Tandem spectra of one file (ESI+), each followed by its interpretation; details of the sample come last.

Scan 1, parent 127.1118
55.055 : 62 = C4H7+ (C4H8O lost), 67.055 : 302 = C5H7+ (C3H8O lost), 69.070 : 425 = C5H9+ (C3H6O lost), 71.050 : 160 = C4H7O+ (C4H8 lost), 79.055 : 56 = C6H7+ (C2H8O lost), 81.070 : 310 = C6H9+ (C2H6O lost), 83.049 : 408 = C5H7O+ (C3H8 lost), 84.960 : 90, 85.029 : 65, 85.065 : 77 = C5H9O+ (C3H6 lost), 99.081 : 59 = C6H11O+ (C2H4 lost), 109.065 : 84, 109.101 : 999 = C8H13+ (H2O lost), 127.112 : 72 = precursor
Assignment: Ion formula C8H15O+; adduct and structure open. (p = 1.00). RT 2.6 min.

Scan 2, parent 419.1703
107.049 : 119 = C7H7O+, 145.065 : 77 = C10H9O+, 159.081 : 82, 167.070 : 606 = C9H11O3+, 173.060 : 223 = C11H9O2+, 205.086 : 312 = C12H13O3+, 217.086 : 287 = C13H13O3+, 247.097 : 131 = C14H15O4+, 315.086 : 522 = C17H15O6+, 330.110 : 999 = C18H18O6+•, 331.114 : 116, 343.118 : 79 = C19H19O6+ (C3H8O2 lost), 351.123 : 99 = C21H19O5+ (CH8O3 lost), 383.150 : 139
Assignment: [M+H]+ of C22H26O8. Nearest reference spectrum syringaresinol, COc1cc(C2OCC3C(c4cc(OC)c(O)c(OC)c4)OCC23)cc(OC)c1O; the fit is partial, so an isomer is as likely. RT 2.7 min.

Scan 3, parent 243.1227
59.050 : 850 = C3H7O+, 71.050 : 206 = C4H7O+, 99.044 : 281 = C5H7O2+, 101.060 : 281 = C5H9O2+, 107.086 : 212 = C8H11+, 123.081 : 215, 125.096 : 237, 147.081 : 205 = C10H11O+ (C2H8O4 lost), 161.096 : 301 = C11H13O+ (CH6O4 lost), 165.091 : 193 = C10H13O2+ (C2H6O3 lost), 179.107 : 450 = C11H15O2+ (CH2O2 + H2O lost), 183.102 : 579 = C10H15O3+ (C2H4O2 lost), 189.091 : 180 = C12H13O2+ (3 H2O lost), 207.102 : 999 = C12H15O3+ (2 H2O lost)
Assignment: Ion formula C12H19O5+; adduct and structure open. (p = 1.00). RT 2.5 min.

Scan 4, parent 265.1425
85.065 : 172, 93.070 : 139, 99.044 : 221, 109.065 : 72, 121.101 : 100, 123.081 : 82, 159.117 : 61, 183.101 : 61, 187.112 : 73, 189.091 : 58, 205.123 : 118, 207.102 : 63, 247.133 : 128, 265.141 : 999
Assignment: Not annotated. RT 2.4 min.

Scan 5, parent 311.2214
69.034 : 187 = C4H5O+, 71.050 : 186 = C4H7O+, 93.070 : 168 = C7H9+, 95.086 : 165 = C7H11+, 99.044 : 311 = C5H7O2+, 107.086 : 296 = C8H11+, 109.065 : 170 = C7H9O+, 119.086 : 162 = C9H11+, 123.081 : 246, 125.096 : 999, 127.075 : 174 = C7H11O2+, 127.112 : 194 = C8H15O+, 165.128 : 167 = C11H17O+, 189.128 : 177
Assignment: Ion formula C18H31O4+; adduct and structure open. (p = 1.00). RT 2.5 min.

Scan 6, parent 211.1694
81.070 : 157 = C6H9+, 95.086 : 347 = C7H11+, 107.086 : 229 = C8H11+, 109.065 : 139 = C7H9O+, 109.101 : 999 = C8H13+, 119.086 : 272, 123.080 : 149, 133.101 : 251, 135.117 : 847 = C10H15+ (C3H8O2 lost), 137.096 : 190 = C9H13O+ (C4H10O lost), 151.148 : 145 = C11H19+ (C2H4O2 lost), 167.070 : 135, 175.148 : 281 = C13H19+ (2 H2O lost), 193.159 : 202 = C13H21O+ (H2O lost)
Assignment: Likely formula C13H22O2 ([M+H]+, ion C13H23O2+). (p = 0.83). RT 2.7 min.

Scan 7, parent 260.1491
99.044 : 239 = C5H7O2+, 123.081 : 200, 125.096 : 297, 143.107 : 632 = C8H15O2+, 149.096 : 199, 161.096 : 178 = C11H13O+ (CH9NO4 lost), 165.091 : 232 = C10H13O2+ (C2H9NO3 lost), 179.107 : 316 = C11H15O2+ (CH7NO3 lost), 183.102 : 831 = C10H15O3+ (C2H7NO2 lost), 207.102 : 999 = C12H15O3+ (2 H2O + NH3 lost), 207.138 : 319, 225.113 : 249 = C12H17O4+ (H2O + NH3 lost), 225.148 : 206, 243.123 : 655 = C12H19O5+ (NH3 lost)
Assignment: Likely formula C12H18O5 ([M+NH4]+, ion C12H22NO5+). (p = 0.99). RT 2.4 min.

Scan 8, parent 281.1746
71.050 : 496 = C4H7O+, 99.044 : 999 = C5H7O2+, 107.086 : 375 = C8H11+, 109.065 : 399 = C7H9O+, 125.096 : 460, 127.112 : 657 = C8H15O+, 135.081 : 381, 155.107 : 345 = C9H15O2+, 177.091 : 587 = C11H13O2+, 227.128 : 348 = C12H19O4+ (C4H6 lost), 245.158 : 568, 263.128 : 409, 263.164 : 672 = C16H23O3+ (H2O lost), 281.173 : 472 = precursor
Assignment: Ion formula C16H25O4+; adduct and structure open. (p = 0.98). RT 2.5 min.

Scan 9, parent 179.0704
55.018 : 245 = C3H3O+, 91.054 : 115 = C7H7+ benzyl/tropylium, 105.070 : 146 = C8H9+ (C2H2O3 lost), 119.049 : 332 = C8H7O+ (C2H4O2 lost), 123.044 : 33 = C7H7O2+ from *c1ccc(O)c(OC)c1, 133.065 : 214 = C9H9O+ (CH2O2 lost), 133.101 : 34, 146.036 : 41, 147.044 : 999 = C9H7O2+ coumaroyl acylium, 148.047 : 33, 161.060 : 608 = C10H9O2+ (H2O lost), 179.070 : 569 = precursor
Assignment: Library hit: Coniferyl aldehyde; C10H10O3; [M+H]+; COc1cc(C=CC=O)ccc1O. RT 2.7 min.

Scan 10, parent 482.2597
69.034 : 68 = C4H5O+, 71.050 : 63 = C4H7O+, 81.070 : 53 = C6H9+, 85.029 : 59 = C4H5O2+, 87.044 : 85 = C4H7O2+, 93.070 : 62 = C7H9+, 97.029 : 139 = C5H5O2+, 107.086 : 43 = C8H11+, 115.039 : 265 = C5H7O3+, 133.050 : 208 = C5H9O4+, 135.117 : 181 = C10H15+, 153.128 : 999 = C10H17O+, 154.131 : 34, 181.050 : 368 = C9H9O4+
Assignment: Likely formula C21H36O11 ([M+NH4]+, ion C21H40NO11+). (p = 0.99). RT 2.5 min.
Candidates for C21H36O11 [M+NH4]+, with the chance of each: C=CC1(C)CCC(C(C)(C)OC2OC(COC3OCC(O)(CO)C3O)C(O)C(O)C2O)O1, p=0.13; CC1(C)C2CCC(O)(COC3OC(COC4OCC(O)(CO)C4O)C(O)C(O)C3O)C1C2, p=0.04; CC1(C)OC2(C)CCC1CC2OC1OC(COC2OCC(O)(CO)C2O)C(O)C(O)C1O, p=0.04; Linalool oxide D 3-[apiosyl-(1->6)-glucoside], C=CC1(C)CCC(OC2OC(COC3OCC(O)(CO)C3O)C(O)C(O)C2O)C(C)(C)O1, p=0.04; not listed, p=0.75

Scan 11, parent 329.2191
70.066 : 149 = C4H8N+, 95.086 : 171 = C7H11+, 112.087 : 93 = C5H10N3+, 116.071 : 116 = C5H10NO2+, 123.117 : 93 = C9H15+, 137.096 : 111 = C9H13O+, 143.094 : 95, 155.107 : 490 = C9H15O2+, 158.093 : 217 = C6H12N3O2+, 175.119 : 395 = C6H15N4O2+, 202.108 : 117 = C9H16NO4+, 283.121 : 123, 301.132 : 143, 329.218 : 999 = precursor
Assignment: Likely formula C15H28N4O4 ([M+H]+, ion C15H29N4O4+). (p = 0.93). RT 2.5 min.

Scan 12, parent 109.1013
55.055 : 67 = C4H7+ (C4H6 lost), 67.055 : 999 = C5H7+ (C3H6 lost), 69.070 : 31, 79.055 : 75 = C6H7+ (C2H6 lost), 81.070 : 330 = C6H9+ (C2H4 lost), 87.004 : 238, 96.009 : 32, 107.086 : 47, 109.101 : 934 = precursor
Assignment: Ion formula C8H13+; adduct and structure open. (p = 1.00). RT 2.5 min.

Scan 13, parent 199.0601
95.049 : 249 = C6H7O+, 123.044 : 175 = C7H7O2+ (C2H4O3 lost), 140.047 : 999 = C7H8O3+•, 155.070 : 227 = C8H11O3+ (CO2 lost), 163.112 : 31, 181.050 : 59 = C9H9O4+ (H2O lost), 181.122 : 32
Assignment: Putatively Syringic acid (C9H10O5, [M+H]+): COc1cc(C(=O)O)cc(OC)c1O. RT 2.5 min.

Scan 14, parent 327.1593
99.044 : 75 = C5H7O2+, 109.065 : 113 = C7H9O+, 121.065 : 77 = C8H9O+, 123.081 : 72, 125.096 : 67, 131.049 : 132 = C9H7O+, 133.065 : 419 = C9H9O+, 135.081 : 115, 137.060 : 999 = C8H9O2+, 145.065 : 68 = C10H9O+, 151.076 : 171 = C9H11O2+, 163.076 : 747 = C10H11O2+, 295.133 : 118 = C19H19O3+ (CH4O lost), 327.158 : 75 = precursor
Assignment: Ion formula C20H23O4+; adduct and structure open. (p = 1.00). RT 2.6 min.

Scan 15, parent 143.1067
55.018 : 69 = C3H3O+ (C5H12O lost), 55.055 : 839 = C4H7+ (C4H8O2 lost), 67.055 : 90 = C5H7+ (C3H8O2 lost), 69.034 : 76 = C4H5O+ (C4H10O lost), 69.070 : 142 = C5H9+ (C3H6O2 lost), 71.049 : 82 = C4H7O+ (C4H8O lost), 79.018 : 136, 79.054 : 101 = C6H7+ (C2H8O2 lost), 81.070 : 161 = C6H9+ (C2H6O2 lost), 83.086 : 587 = C6H11+ (C2H4O2 lost), 97.101 : 999 = C7H13+ (CH2O2 lost), 107.086 : 198 = C8H11+ (2 H2O lost), 125.096 : 347, 143.107 : 79 = precursor
Assignment: Ion formula C8H15O2+; adduct and structure open. Possibly formed in the source. (p = 1.00). RT 2.3 min.

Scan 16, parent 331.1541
137.060 : 550 = C8H9O2+, 149.060 : 165 = C9H9O2+, 151.076 : 999 = C9H11O2+, 157.065 : 120 = C11H9O+, 163.076 : 250 = C10H11O2+, 189.091 : 350 = C12H13O2+, 195.081 : 137 = C14H11O+, 209.117 : 421 = C12H17O3+, 227.107 : 316 = C15H15O2+, 253.086 : 123 = C16H13O3+ (C3H10O2 lost), 253.122 : 144 = C17H17O2+ (C2H6O3 lost), 255.102 : 306 = C16H15O3+ (C3H8O2 lost), 285.112 : 176 = C17H17O4+ (C2H6O lost), 287.128 : 323 = C17H19O4+ (C2H4O lost)
Assignment: Ion formula C19H23O5+; adduct and structure open. (p = 1.00). RT 2.5 min.

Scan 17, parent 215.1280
79.054 : 53 = C6H7+, 81.070 : 85 = C6H9+, 95.086 : 181 = C7H11+, 105.070 : 213 = C8H9+, 123.081 : 999, 127.112 : 31, 133.065 : 75 = C9H9O+ (C2H10O3 lost), 141.091 : 33, 151.076 : 982 = C9H11O2+ (C2H8O2 lost), 169.086 : 42 = C9H13O3+ (C2H6O lost), 197.117 : 70 = C11H17O3+ (H2O lost)
Assignment: Ion formula C11H19O4+; adduct and structure open. (p = 1.00). RT 2.6 min.

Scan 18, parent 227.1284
55.055 : 125 = C4H7+, 67.055 : 167 = C5H7+, 79.055 : 95 = C6H7+, 83.086 : 114 = C6H11+, 97.101 : 412 = C7H13+, 107.086 : 172 = C8H11+, 109.101 : 267 = C8H13+, 123.081 : 111, 125.096 : 628, 151.112 : 125 = C10H15O+ (C2H4O3 lost), 171.102 : 87 = C9H15O3+ (C3H4O lost), 189.112 : 280 = C9H17O4+ (C3H2 lost), 209.154 : 104, 227.128 : 999 = precursor
Assignment: Ion formula C12H19O4+; adduct and structure open. (p = 1.00). RT 2.6 min.

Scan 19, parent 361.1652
107.049 : 93 = C7H7O+, 121.065 : 93 = C8H9O+, 137.060 : 78 = C8H9O2+, 151.076 : 120 = C9H11O2+, 157.065 : 100 = C11H9O+, 161.060 : 146 = C10H9O2+, 163.076 : 129 = C10H11O2+, 167.071 : 323 = C9H11O3+, 181.050 : 999 = C9H9O4+, 181.086 : 539 = C10H13O3+, 189.091 : 426 = C12H13O2+, 257.117 : 97 = C16H17O3+, 285.112 : 161 = C17H17O4+ (C3H8O2 lost), 315.122 : 79 = C18H19O5+ (C2H6O lost)
Assignment: Ion formula C20H25O6+; adduct and structure open. (p = 1.00). RT 2.5 min.

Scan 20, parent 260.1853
71.050 : 80, 95.086 : 33 = C7H11+, 99.044 : 104, 119.086 : 30 = C9H11+, 127.075 : 35, 137.096 : 232 = C9H13O+, 147.117 : 37 = C11H15+, 149.096 : 95, 165.128 : 48 = C11H17O+ (C2H9NO3 lost), 189.128 : 103 = C13H17O+ (H9NO3 lost), 207.138 : 999 = C13H19O2+ (2 H2O + NH3 lost), 208.142 : 47, 225.149 : 607 = C13H21O3+ (H2O + NH3 lost)
Assignment: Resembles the [M+NH4]+ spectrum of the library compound (CC(C)(O)C1CC=C(CCO)C(O)C1, m/z 218.1751); the precursor differs by +C2H2O. Ion C13H26NO4+, neutral C13H22O4. The formula is firmer than the structure. RT 2.6 min.

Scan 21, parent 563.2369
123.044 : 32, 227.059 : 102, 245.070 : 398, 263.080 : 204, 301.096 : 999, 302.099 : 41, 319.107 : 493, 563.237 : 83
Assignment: No annotation. RT 2.6 min.

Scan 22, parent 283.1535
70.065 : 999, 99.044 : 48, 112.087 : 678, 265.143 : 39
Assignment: Unknown. RT 2.5 min.

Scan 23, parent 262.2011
71.050 : 161 = C4H7O+, 99.044 : 107 = C5H7O2+, 99.081 : 103 = C6H11O+, 109.101 : 869 = C8H13+, 123.081 : 240, 127.076 : 117 = C7H11O2+, 127.112 : 945 = C8H15O+, 149.133 : 114 = C11H17+, 151.112 : 391 = C10H15O+, 169.123 : 126 = C10H17O2+ (C3H11NO2 lost), 173.133 : 114 = C13H17+ (H11NO4 lost), 191.143 : 242 = C13H19O+ (H9NO3 lost), 209.154 : 770 = C13H21O2+ (2 H2O + NH3 lost), 227.165 : 999 = C13H23O3+ (H2O + NH3 lost)
Assignment: Likely formula C13H24O4 ([M+NH4]+, ion C13H28NO4+). (p = 0.99). RT 2.5 min.
Candidates for C13H24O4 [M+NH4]+, with the chance of each: CC(=O)CCC(O)C1(C)CCC(C(C)(C)O)O1, p=0.11; not listed, p=0.89

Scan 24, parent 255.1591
95.049 : 556 = C6H7O+, 97.065 : 585 = C6H9O+, 99.044 : 999 = C5H7O2+, 109.065 : 564 = C7H9O+, 111.081 : 401 = C7H11O+, 123.081 : 437, 135.081 : 458, 137.096 : 403 = C9H13O+, 149.096 : 391, 181.050 : 389, 191.143 : 390 = C13H19O+ (CH2O2 + H2O lost), 219.137 : 481 = C14H19O2+ (2 H2O lost), 237.149 : 660 = C14H21O3+ (H2O lost), 255.158 : 588 = precursor
Assignment: Ion formula C14H23O4+; adduct and structure open. (p = 0.94). RT 2.4 min.

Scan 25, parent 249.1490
99.044 : 541 = C5H7O2+, 109.065 : 431 = C7H9O+, 131.086 : 742 = C10H11+, 145.101 : 553 = C11H13+, 159.081 : 743 = C11H11O+ (C4H10O2 lost), 161.096 : 409 = C11H13O+ (C4H8O2 lost), 171.117 : 678 = C13H15+ (C2H6O3 lost), 173.096 : 529 = C12H13O+ (C3H8O2 lost), 187.076 : 513 = C12H11O2+ (C3H10O lost), 189.091 : 391 = C12H13O2+ (C3H8O lost), 189.128 : 999 = C13H17O+ (C2H4O2 lost), 191.107 : 597 = C12H15O2+ (C3H6O lost), 231.139 : 718 = C15H19O2+ (H2O lost), 249.149 : 658 = precursor
Assignment: Ion formula C15H21O3+; adduct and structure open. (p = 1.00). RT 2.4 min.

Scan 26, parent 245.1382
55.055 : 207 = C4H7+, 57.034 : 150 = C3H5O+, 67.055 : 147 = C5H7+, 79.054 : 88 = C6H7+, 81.070 : 90 = C6H9+, 83.086 : 272 = C6H11+, 97.101 : 925 = C7H13+, 107.086 : 237 = C8H11+, 125.096 : 999, 135.080 : 93, 171.102 : 169 = C9H15O3+ (C3H6O2 lost), 189.112 : 684 = C9H17O4+ (C3H4O lost), 227.128 : 284 = C12H19O4+ (H2O lost), 245.138 : 495 = precursor
Assignment: Ion formula C12H21O5+; adduct and structure open. (p = 1.00). RT 2.6 min.

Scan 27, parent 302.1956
99.044 : 131 = C5H7O2+, 101.060 : 132 = C5H9O2+, 107.086 : 79 = C8H11+, 121.101 : 108, 123.081 : 86, 127.075 : 87 = C7H11O2+, 149.096 : 98, 167.107 : 220 = C10H15O2+, 191.107 : 115 = C12H15O2+, 207.138 : 77 = C13H19O2+ (C2H9NO3 lost), 209.117 : 799 = C12H17O3+ (C3H11NO2 lost), 231.138 : 103 = C15H19O2+ (H9NO3 lost), 249.149 : 306 = C15H21O3+ (2 H2O + NH3 lost), 267.159 : 999 = C15H23O4+ (H2O + NH3 lost)
Assignment: Likely formula C15H24O5 ([M+NH4]+, ion C15H28NO5+). (p = 0.99). RT 2.6 min.

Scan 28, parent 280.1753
55.055 : 56 = C4H7+, 67.055 : 42 = C5H7+, 83.086 : 88 = C6H11+, 97.101 : 368 = C7H13+, 107.086 : 95 = C8H11+, 125.096 : 571, 135.081 : 53, 143.107 : 42 = C8H15O2+, 153.091 : 51 = C9H13O2+, 171.102 : 176 = C9H15O3+, 189.112 : 655 = C9H17O4+ (C3H9NO2 lost), 227.128 : 999 = C12H19O4+ (2 H2O + NH3 lost), 228.131 : 41, 245.139 : 777 = C12H21O5+ (H2O + NH3 lost)
Assignment: Likely formula C12H22O6 ([M+NH4]+, ion C12H26NO6+). (p = 1.00). RT 2.6 min.

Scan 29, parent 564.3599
87.044 : 109 = C4H7O2+, 89.060 : 999 = C4H9O2+, 131.070 : 37 = C6H11O3+, 133.086 : 605, 167.071 : 84, 177.112 : 156 = C8H17O4+
Assignment: Level 3: C24H50O13 | [M+NH4]+ | dodecaethylene glycol or isomer | OCCOCCOCCOCCOCCOCCOCCOCCOCCOCCOCCOCCO. RT 2.4 min.

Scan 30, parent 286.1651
70.066 : 495, 81.070 : 127 = C6H9+, 92.050 : 142, 95.086 : 243 = C7H11+, 99.044 : 80 = C5H7O2+, 108.045 : 339, 112.087 : 391, 123.081 : 389, 129.055 : 189 = C6H9O3+, 141.091 : 999 = C8H13O2+, 156.012 : 940, 157.015 : 135, 233.118 : 81 = C14H17O3+ (2 H2O + NH3 lost), 251.128 : 112 = C14H19O4+ (H2O + NH3 lost)
Assignment: Ion formula C14H24NO5+; adduct and structure open. (p = 0.98). RT 2.4 min.

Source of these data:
Sample origin: Homo sapiens
Mass spectrometer: Q Exactive
Clinical group: healthy
Extract: ethanol-water (9:1)
Material: anal region
Method: C18 positive ESI, Q Exactive
Title: Amerindians UrbanizationGradient
